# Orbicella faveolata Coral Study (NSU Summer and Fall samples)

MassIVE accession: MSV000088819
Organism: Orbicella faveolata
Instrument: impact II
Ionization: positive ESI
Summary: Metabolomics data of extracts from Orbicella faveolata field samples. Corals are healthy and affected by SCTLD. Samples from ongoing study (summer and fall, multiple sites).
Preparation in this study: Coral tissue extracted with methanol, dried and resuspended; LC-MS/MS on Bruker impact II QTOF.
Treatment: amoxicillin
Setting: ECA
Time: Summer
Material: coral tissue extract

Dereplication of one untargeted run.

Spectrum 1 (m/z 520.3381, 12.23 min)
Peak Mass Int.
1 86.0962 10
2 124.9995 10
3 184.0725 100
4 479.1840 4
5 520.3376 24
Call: Ion C26H51NO7P+, likely [M+H]+ of C26H50NO7P; structure open. Class: Glycerophospholipids.
Peaks: m/z 520.3376 C26H51NO7P+ (precursor); m/z 124.9995 C2H6O4P+; m/z 86.0962 C5H12N+

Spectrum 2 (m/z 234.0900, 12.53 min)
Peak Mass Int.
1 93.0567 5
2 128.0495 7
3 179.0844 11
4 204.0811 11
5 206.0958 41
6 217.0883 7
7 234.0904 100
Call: Ion C16H12NO+, likely [M+H]+ of C16H11NO; structure open.
Peaks: m/z 234.0904 C16H12NO+ (precursor); m/z 217.0883 C16H11N+•; m/z 206.0958 C15H12N+ loss of CO; m/z 204.0811 C15H10N+ loss of CH2O; m/z 179.0844 C14H11+ loss of C2HNO; m/z 128.0495 C9H6N+; m/z 93.0567 C6H7N+•
Possible structures for C16H11NO [M+H]+ (probability): 5,11-dihydrobenzo[b]carbazol-6-one, O=C1c2ccccc2Cc2c1[nH]c1ccccc21: 0.24; 3-(2-benzofuran-1-yl)-1H-indole, c1ccc2c(-c3c[nH]c4ccccc34)occ2c1: 0.03; something else: 0.73

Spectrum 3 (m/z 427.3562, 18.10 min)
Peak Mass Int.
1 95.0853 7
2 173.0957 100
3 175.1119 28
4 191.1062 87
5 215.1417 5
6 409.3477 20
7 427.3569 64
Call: The ion is C29H47O2+.
Peaks: m/z 427.3569 C29H47O2+ (precursor); m/z 409.3477 C29H45O+ loss of H2O; m/z 215.1417 C15H19O+; m/z 191.1062 C12H15O2+; m/z 175.1119 C12H15O+; m/z 173.0957 C12H13O+; m/z 95.0853 C7H11+

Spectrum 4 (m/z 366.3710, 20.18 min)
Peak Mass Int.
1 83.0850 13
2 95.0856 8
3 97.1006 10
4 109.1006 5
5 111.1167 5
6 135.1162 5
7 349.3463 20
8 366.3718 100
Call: The ion is C24H48NO+.
Peaks: m/z 366.3718 C24H48NO+ (precursor); m/z 349.3463 C24H45O+ loss of NH3; m/z 135.1162 C10H15+; m/z 111.1167 C8H15+; m/z 109.1006 C8H13+; m/z 97.1006 C7H13+; m/z 95.0856 C7H11+; m/z 83.0850 C6H11+

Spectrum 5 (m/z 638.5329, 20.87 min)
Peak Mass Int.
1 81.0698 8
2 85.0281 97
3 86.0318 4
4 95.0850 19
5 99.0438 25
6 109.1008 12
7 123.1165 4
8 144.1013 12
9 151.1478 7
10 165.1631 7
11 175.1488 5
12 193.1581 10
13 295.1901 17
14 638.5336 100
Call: The ion is best explained as C38H72NO6+.
Peaks: m/z 638.5336 C38H72NO6+ (precursor); m/z 295.1901 C17H27O4+; m/z 193.1581 C13H21O+; m/z 165.1631 C12H21+; m/z 151.1478 C11H19+; m/z 123.1165 C9H15+; m/z 109.1008 C8H13+; m/z 99.0438 C5H7O2+; m/z 95.0850 C7H11+; m/z 85.0281 C4H5O2+; m/z 81.0698 C6H9+

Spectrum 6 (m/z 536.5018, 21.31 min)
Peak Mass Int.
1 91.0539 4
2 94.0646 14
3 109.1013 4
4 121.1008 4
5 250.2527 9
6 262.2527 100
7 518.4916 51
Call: Ion C34H66NO3+, likely [M+H]+ of C34H65NO3; structure open.
Peaks: m/z 518.4916 C34H64NO2+ loss of H2O; m/z 262.2527 C18H32N+; m/z 250.2527 C17H32N+; m/z 121.1008 C9H13+; m/z 94.0646 C6H8N+

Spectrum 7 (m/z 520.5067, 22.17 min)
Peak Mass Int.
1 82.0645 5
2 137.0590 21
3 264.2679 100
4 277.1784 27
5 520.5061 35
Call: Ion C34H66NO2+, likely [M+H-H2O]+ of C34H67NO3; structure open.
Peaks: m/z 520.5061 C34H66NO2+ (precursor); m/z 264.2679 C18H34N+; m/z 137.0590 C8H9O2+; m/z 82.0645 C5H8N+

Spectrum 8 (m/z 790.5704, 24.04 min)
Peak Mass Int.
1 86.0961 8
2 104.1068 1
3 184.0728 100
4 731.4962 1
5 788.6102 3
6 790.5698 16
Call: [M+H]+ of PC O-38:7, C46H80NO7P (rule-based lipid annotation).
Peaks: m/z 790.5698 C46H81NO7P+ (precursor); m/z 86.0961 C5H12N+
